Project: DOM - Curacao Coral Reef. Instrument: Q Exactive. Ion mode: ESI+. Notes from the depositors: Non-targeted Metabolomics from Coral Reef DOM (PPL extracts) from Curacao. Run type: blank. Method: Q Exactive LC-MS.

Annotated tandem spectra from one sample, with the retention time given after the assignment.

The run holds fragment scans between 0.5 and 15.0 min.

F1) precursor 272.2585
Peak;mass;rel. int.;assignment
1;86.060;6;C4H8NO+
2;100.076;15;C5H10NO+
3;195.138;5;
4;254.248;100;C16H32NO+
5;255.158;2;
6;272.258;28;C16H34NO2+ precursor
F2) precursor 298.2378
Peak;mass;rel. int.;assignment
1;87.044;6;C4H7O2+
2;155.052;6;
3;165.091;11;
4;197.117;100;C11H17O3+
5;221.153;14;C14H21O2+
6;239.164;60;C14H23O3+
7;253.180;32;C15H25O3+
F3) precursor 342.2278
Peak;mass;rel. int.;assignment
1;107.086;5;C8H11+
2;149.096;31;C10H13O+
3;161.132;6;C12H17+
4;163.110;5;
5;165.090;7;C10H13O2+
6;173.989;7;
7;187.111;7;C13H15O+
8;187.149;3;
9;188.808;4;
10;189.127;4;
11;191.107;18;
12;199.148;11;C15H19+
13;201.164;15;C15H21+
14;215.143;8;C15H19O+
15;219.102;9;
16;229.158;54;C16H21O+
17;229.179;6;C13H25O3+
18;231.174;6;C16H23O+
19;233.117;5;
20;247.169;39;C16H23O2+
21;257.155;27;C17H21O2+
22;275.164;100;C17H23O3+
23;279.195;96;C17H27O3+
24;293.174;56;C17H25O4+
25;307.188;3;
26;311.186;26;C17H27O5+
27;325.200;39;C18H29O5+
28;339.419;4;
F4) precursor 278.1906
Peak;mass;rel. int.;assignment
1;84.081;6;C5H10N+
2;84.085;1;
3;91.054;31;C7H7+ benzyl/tropylium
4;105.070;26;C8H9+
5;117.070;23;C9H9+
6;129.070;3;C10H9+
7;155.086;9;C12H11+
8;178.078;2;
9;179.086;3;C14H11+
10;191.085;14;C15H11+
11;193.102;1;C15H13+
12;205.100;6;C16H13+ from *C=C1c2ccccc2CCc2ccccc21
13;213.923;2;
14;218.109;7;C17H14+•
15;233.132;40;C18H17+
16;278.190;100;C20H24N+ precursor
F5) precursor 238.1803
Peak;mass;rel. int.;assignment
1;87.977;12;
2;119.085;3;
3;137.060;7;C8H9O2+
4;137.096;7;C9H13O+
5;147.080;5;
6;151.075;20;C9H11O2+
7;165.091;100;C10H13O2+
8;221.153;41;C14H21O2+

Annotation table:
F1 (272.2585): C16H34NO2+; most likely C16H33NO2 as [M+H]+. No structure assigned. Observed at 542 s.
Candidates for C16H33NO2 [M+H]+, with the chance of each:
  0.11 CCCCCCCCCCCCN1CCOC(O)C1 (in silico)
  0.89 other
F2 (298.2378): Ion formula probably C17H32NO3+. Observed at 604 s.
F3 (342.2278): C18H32NO5+; most likely C18H28O5 as [M+NH4]+. No structure assigned. Observed at 602 s.
F4 (278.1906): Neutral formula C20H23N ([M+H]+); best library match Amitriptyline, SMILES CN(C)CCC=C1c2ccccc2CCc2ccccc21. Observed at 451 s.
F5 (238.1803): The ion is C14H24NO2+. Observed at 613 s.
